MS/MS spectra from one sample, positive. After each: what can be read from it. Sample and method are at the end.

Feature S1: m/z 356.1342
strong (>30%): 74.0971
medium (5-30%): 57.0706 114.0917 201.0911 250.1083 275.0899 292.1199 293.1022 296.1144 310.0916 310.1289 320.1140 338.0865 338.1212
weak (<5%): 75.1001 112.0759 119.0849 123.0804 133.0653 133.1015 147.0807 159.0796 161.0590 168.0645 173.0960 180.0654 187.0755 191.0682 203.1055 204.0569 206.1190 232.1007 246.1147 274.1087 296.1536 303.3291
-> Ion formula C16H22NO8+; adduct and structure open. Confidence 0.98. Retention 148 s.
Assigned peaks: 320.1140 C16H18NO6+ (loss of 2 H2O) | 310.1289 C15H20NO6+ (loss of CH2O2) | 296.1144 C14H18NO6+ (loss of C2H4O2) | 293.1022 C15H17O6+ (loss of CH5NO2) | 274.1087 C15H16NO4+ (loss of CH6O4) | 250.1083 C13H16NO4+ | 206.1190 C12H16NO2+ | 201.0911 C13H13O2+ | 180.0654 C9H10NO3+ | 147.0807 C10H11O+ | 133.1015 C10H13+ | 133.0653 C9H9O+ | 123.0804 C8H11O+ | 114.0917 C6H12NO+ | 74.0971 C4H12N+ | 57.0706 C4H9+

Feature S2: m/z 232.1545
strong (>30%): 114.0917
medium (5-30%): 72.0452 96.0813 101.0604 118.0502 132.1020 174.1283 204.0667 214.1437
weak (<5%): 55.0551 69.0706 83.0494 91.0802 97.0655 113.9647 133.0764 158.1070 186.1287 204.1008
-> Ion formula C11H22NO4+; adduct and structure open. Confidence 1.00. Retention 150 s.
Assigned peaks: 214.1437 C11H20NO3+ (loss of H2O) | 132.1020 C6H14NO2+ | 118.0502 C4H8NO3+ | 114.0917 C6H12NO+ | 101.0604 C5H9O2+ | 96.0813 C6H10N+ | 72.0452 C3H6NO+ | 69.0706 C5H9+ | 55.0551 C4H7+

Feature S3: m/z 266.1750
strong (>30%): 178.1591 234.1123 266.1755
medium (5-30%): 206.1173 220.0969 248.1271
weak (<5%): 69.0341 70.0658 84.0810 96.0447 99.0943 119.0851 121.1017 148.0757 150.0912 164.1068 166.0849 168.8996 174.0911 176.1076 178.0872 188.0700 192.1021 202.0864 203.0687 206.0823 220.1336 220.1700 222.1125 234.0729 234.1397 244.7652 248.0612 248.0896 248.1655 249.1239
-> Ion formula C15H24NO3+; adduct and structure open. Confidence 0.99. Retention 136 s.
Assigned peaks: 266.1755 C15H24NO3+ precursor | 248.1655 C15H22NO2+ (loss of H2O) | 220.1336 C13H18NO2+ (loss of C2H6O) | 206.1173 C12H16NO2+ (loss of C3H8O) | 192.1021 C11H14NO2+ (loss of C4H10O) | 178.1591 C12H20N+ (loss of C3H4O3)

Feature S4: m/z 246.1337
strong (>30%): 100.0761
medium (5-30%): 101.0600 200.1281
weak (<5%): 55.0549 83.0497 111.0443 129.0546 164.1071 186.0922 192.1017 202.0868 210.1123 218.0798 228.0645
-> Likely formula C11H19NO5 ([M+H]+, ion C11H20NO5+). Confidence 1.00. Retention 144 s.
Structure candidates for C11H19NO5 [M+H]+, most likely first: 0.15 O=C(O)CCCCNC(=O)CCCCC(=O)O (in silico) | 0.03 6-[(3-hydroxyoxolan-3-yl)methylamino]-6-oxohexanoic acid, O=C(O)CCCCC(=O)NCC1(O)CCOC1 | 0.82 something else
Assigned peaks: 200.1281 C10H18NO3+ (loss of CH2O2) | 101.0600 C5H9O2+ | 100.0761 C5H10NO+

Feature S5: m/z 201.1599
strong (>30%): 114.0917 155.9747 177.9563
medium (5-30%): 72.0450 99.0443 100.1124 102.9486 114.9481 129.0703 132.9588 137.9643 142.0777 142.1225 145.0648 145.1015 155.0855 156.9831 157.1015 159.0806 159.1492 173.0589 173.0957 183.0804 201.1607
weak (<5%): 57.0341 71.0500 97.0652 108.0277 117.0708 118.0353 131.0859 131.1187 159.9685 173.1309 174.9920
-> Likely formula C10H20N2O2 ([M+H]+, ion C10H21N2O2+). Confidence 0.96. Retention 144 s.
Assigned peaks: 201.1607 C10H21N2O2+ precursor | 159.1492 C8H19N2O+ (loss of C2H2O) | 142.1225 C8H16NO+ (loss of C2H5NO) | 114.0917 C6H12NO+ (loss of C4H9NO) | 100.1124 C6H14N+ | 99.0443 C5H7O2+ | 72.0450 C3H6NO+

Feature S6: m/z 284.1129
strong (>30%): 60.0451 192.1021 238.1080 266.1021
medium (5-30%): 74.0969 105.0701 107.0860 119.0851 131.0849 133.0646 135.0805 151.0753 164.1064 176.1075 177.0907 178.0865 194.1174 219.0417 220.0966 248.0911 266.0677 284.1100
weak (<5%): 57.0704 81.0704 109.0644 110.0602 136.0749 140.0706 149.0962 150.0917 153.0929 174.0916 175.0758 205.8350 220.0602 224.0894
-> Likely formula C13H17NO6 ([M+H]+, ion C13H18NO6+). Confidence 0.91. Retention 148 s.
Assigned peaks: 266.1021 C13H16NO5+ (loss of H2O) | 238.1080 C12H16NO4+ (loss of CH2O2) | 220.0966 C12H14NO3+ (loss of CH2O2 + H2O) | 220.0602 C11H10NO4+ (loss of C2H8O2) | 194.1174 C11H16NO2+ (loss of C2H2O4) | 192.1021 C11H14NO2+ (loss of C2H4O4) | 178.0865 C10H12NO2+ | 177.0907 C11H13O2+ | 176.1075 C11H14NO+ | 174.0916 C11H12NO+ | 151.0753 C9H11O2+ | 149.0962 C10H13O+ | 140.0706 C7H10NO2+ | 135.0805 C9H11O+ | 133.0646 C9H9O+ | 119.0851 C9H11+ | 110.0602 C6H8NO+ | 109.0644 C7H9O+ | 107.0860 C8H11+ | 105.0701 C8H9+ | 74.0969 C4H12N+ | 60.0451 C2H6NO+

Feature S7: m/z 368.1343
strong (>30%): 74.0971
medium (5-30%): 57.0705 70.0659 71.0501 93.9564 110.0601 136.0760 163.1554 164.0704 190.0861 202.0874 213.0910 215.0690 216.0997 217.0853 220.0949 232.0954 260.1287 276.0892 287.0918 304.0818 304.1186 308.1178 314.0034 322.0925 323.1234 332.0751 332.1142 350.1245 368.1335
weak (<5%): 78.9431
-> Likely formula C17H21NO8 ([M+H]+, ion C17H22NO8+). Confidence 0.73. Retention 143 s.
Assigned peaks: 368.1335 C17H22NO8+ precursor | 350.1245 C17H20NO7+ (loss of H2O) | 332.1142 C17H18NO6+ (loss of 2 H2O) | 322.0925 C15H16NO7+ (loss of C2H6O) | 304.1186 C16H18NO5+ (loss of CH2O2 + H2O) | 304.0818 C15H14NO6+ (loss of C2H8O2) | 287.0918 C16H15O5+ (loss of CH7NO3) | 260.1287 C15H18NO3+ | 213.0910 C14H13O2+ | 202.0874 C12H12NO2+ | 190.0861 C11H12NO2+ | 164.0704 C9H10NO2+ | 136.0760 C8H10NO+ | 110.0601 C6H8NO+ | 74.0971 C4H12N+ | 71.0501 C4H7O+ | 70.0659 C4H8N+ | 57.0705 C4H9+

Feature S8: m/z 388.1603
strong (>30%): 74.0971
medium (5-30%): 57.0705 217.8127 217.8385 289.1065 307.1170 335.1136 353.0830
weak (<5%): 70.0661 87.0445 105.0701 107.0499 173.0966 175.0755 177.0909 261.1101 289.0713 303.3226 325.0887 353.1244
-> Ion formula C17H26NO9+; adduct and structure open. Confidence 0.95. Retention 147 s.
Assigned peaks: 353.1244 C17H21O8+ (loss of H2O + NH3) | 335.1136 C17H19O7+ (loss of 2 H2O + NH3) | 175.0755 C11H11O2+ | 87.0445 C4H7O2+ | 57.0705 C4H9+

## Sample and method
Source given for the study: environmental samples
Instrument: Q Exactive
Study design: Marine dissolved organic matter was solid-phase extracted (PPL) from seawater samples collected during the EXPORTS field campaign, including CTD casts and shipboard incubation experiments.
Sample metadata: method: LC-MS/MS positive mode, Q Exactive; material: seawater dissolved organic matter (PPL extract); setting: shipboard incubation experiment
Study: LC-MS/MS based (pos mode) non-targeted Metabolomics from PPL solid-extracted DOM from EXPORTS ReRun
